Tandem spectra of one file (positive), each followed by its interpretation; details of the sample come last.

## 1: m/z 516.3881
57.0724,3
73.0291,3
89.0610,6
121.0639,11 C8H9O+
133.0874,13
135.0815,3
147.0810,3
165.0924,11
177.1132,7
191.1076,3
209.1178,8 C12H17O3+
233.1908,5 C16H25O+
253.1482,4
261.2224,11 C18H29O+
277.2179,12 C18H29O2+
305.2467,13
315.1767,3
321.2435,4
349.2761,3
359.2076,59 C18H31O7+
387.2079,5
471.3286,23 C26H47O7+ (C2H7N lost)
499.3609,100 C28H51O7+ (NH3 lost)
507.8551,4
Identity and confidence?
C28H54NO7+; most likely C28H50O7 as [M+NH4]+. No structure assigned. Class: Benzene and substituted derivatives. Retention 1.5 min.
Structure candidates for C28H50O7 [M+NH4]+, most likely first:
  CCCCCCCCCCc1ccc(OCCOCCOCCOCCOCCOCCO)cc1 0.08
  CCCCCCCC(C)(C)c1ccc(OCCOCCOCCOCCOCCOCCO)cc1 (in silico) 0.03
  something else 0.89

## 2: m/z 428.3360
57.0756,2
89.0604,2
121.0643,11 C8H9O+
133.0870,5
163.1129,2
165.0906,9 C10H13O2+
209.1178,4 C12H17O3+
233.1912,3 C16H25O+
271.1541,45 C14H23O5+
277.2132,5
299.1560,2
299.1826,19 C16H27O5+
327.2161,13 C18H31O5+
355.2488,16 C20H35O5+ (C4H11N lost)
411.3125,59 C24H43O5+ (NH3 lost)
428.3364,100 C24H46NO5+ precursor
Which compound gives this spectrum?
Best ion formula, uncertain: C24H46NO5+. Retention 1.8 min.

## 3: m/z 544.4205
89.0605,4
121.0648,5 C8H9O+
133.0855,7
165.0905,6 C10H13O2+
177.1119,6
209.1163,4 C12H17O3+
221.1517,4 C14H21O2+
277.2177,2
289.2521,5 C20H33O+
333.2782,10
359.2063,29 C18H31O7+
415.2689,22 C22H39O7+
471.3318,12 C26H47O7+ (C4H11N lost)
527.3932,67 C30H55O7+ (NH3 lost)
544.4197,100 C30H58NO7+ precursor
What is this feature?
C30H58NO7+; most likely C30H54O7 as [M+NH4]+. No structure assigned. Class: Benzene and substituted derivatives. Retention 2.1 min.
Structure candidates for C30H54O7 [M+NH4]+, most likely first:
  CC(C)(C)CC(C)(C)c1ccc(OCCOCCOCCOCCOCCOCCO)c(C(C)(C)C)c1 (in silico) 0.11
  something else 0.89

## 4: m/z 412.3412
57.0750,5
85.1019,3
89.0610,5
121.0655,15 C8H9O+
133.0854,4
165.0912,14 C10H13O2+
227.1268,100 C12H19O4+
283.1907,16 C16H27O4+
339.2539,9 C20H35O4+ (C4H11N lost)
395.3134,12 C24H43O4+ (NH3 lost)
412.3418,70 C24H46NO4+ precursor
Which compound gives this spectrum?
Composition C24H46NO4+; not identified further. Retention 2.3 min.

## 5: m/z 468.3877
89.0607,14
133.0874,9
177.1116,7
283.1761,76 C12H27O7+
451.3650,32 C24H51O7+ (NH3 lost)
468.3872,100 C24H54NO7+ precursor
What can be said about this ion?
C24H54NO7+; most likely C24H50O7 as [M+NH4]+. No structure assigned. Class: Organooxygen compounds. Retention 1.7 min.
Structure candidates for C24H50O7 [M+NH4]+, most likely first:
  Hexaethylene glycol monododecyl ether, CCCCCCCCCCCCOCCOCCOCCOCCOCCOCCO 0.45
  CCCCCCCCCCC(C)OCCOCCOCCOCCOCCOCCO (in silico) 0.04
  CCCCCCCC(CCCC)OCCOCCOCCOCCOCCOCCO 0.03
  something else 0.48

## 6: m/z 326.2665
71.0881,19
85.1013,5 C6H13+
89.0623,12
121.0646,24 C8H9O+
165.0905,8 C10H13O2+
183.1022,100 C10H15O3+
326.2698,42 C19H36NO3+ precursor
Annotation?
C19H36NO3+; most likely C19H32O3 as [M+NH4]+. No structure assigned. Retention 1.6 min.
Structure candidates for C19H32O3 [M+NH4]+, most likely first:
  2-[2-[4-(2-methyloctan-2-yl)phenoxy]ethoxy]ethanol, CCCCCCC(C)(C)c1ccc(OCCOCCO)cc1 0.13
  2-[2-[4-(3,6-dimethylheptan-3-yl)phenoxy]ethoxy]ethanol, CCC(C)(CCC(C)C)c1ccc(OCCOCCO)cc1 0.05
  2-[2-(4-nonan-2-ylphenoxy)ethoxy]ethanol, CCCCCCCC(C)c1ccc(OCCOCCO)cc1 0.04
  something else 0.78

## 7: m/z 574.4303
89.0608,2
121.0650,2 C8H9O+
133.0854,5
147.0807,1
163.1117,2
165.0910,2
177.1113,3
207.1365,3 C13H19O2+
209.1176,1
251.1652,1
275.2370,3 C19H31O+
319.2622,7
363.2889,2
403.2319,7 C20H35O8+
445.2795,17 C23H41O8+
459.2925,2
501.3393,2 C27H49O8+ (C4H11N lost)
557.4025,42 C31H57O8+ (NH3 lost)
574.4299,100 C31H60NO8+ precursor
Identity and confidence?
C31H60NO8+; most likely C31H56O8 as [M+NH4]+. No structure assigned. Class: Benzene and substituted derivatives. Retention 1.9 min.

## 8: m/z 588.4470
89.0604,6
121.0648,7 C8H9O+
133.0856,16
147.0802,4 C10H11O+
165.0905,8 C10H13O2+
177.1143,15
209.1164,6 C12H17O3+
221.1517,14 C14H21O2+
233.1902,3
265.1781,7 C16H25O3+
277.2159,6 C18H29O2+
289.2522,5 C20H33O+
315.1790,3 C16H27O6+
333.2781,15
359.2056,3
377.3027,4
403.2322,32 C20H35O8+
459.2938,68 C24H43O8+
515.3565,32 C28H51O8+ (C4H11N lost)
571.4178,78 C32H59O8+ (NH3 lost)
586.5687,2
588.4440,100 C32H62NO8+ precursor
Which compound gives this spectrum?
C32H62NO8+; most likely C32H58O8 as [M+NH4]+. No structure assigned. Retention 2.1 min.

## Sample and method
Species: Rattus norvegicus
Study design: Rats selectively bred for low (LCR) or high (HCR) running capacity were sampled at rest or after 10 minutes of exercise. Mitochondria isolated from gastrocnemius muscle were profiled by lipidomics-style LC-MS. The design compares exercise versus rest and the two lines.
Run details: treatment: rest (no exercise); method: positive mode; material: isolated skeletal muscle mitochondria (gastrocnemius); strain: high capacity runner (HCR)
Study: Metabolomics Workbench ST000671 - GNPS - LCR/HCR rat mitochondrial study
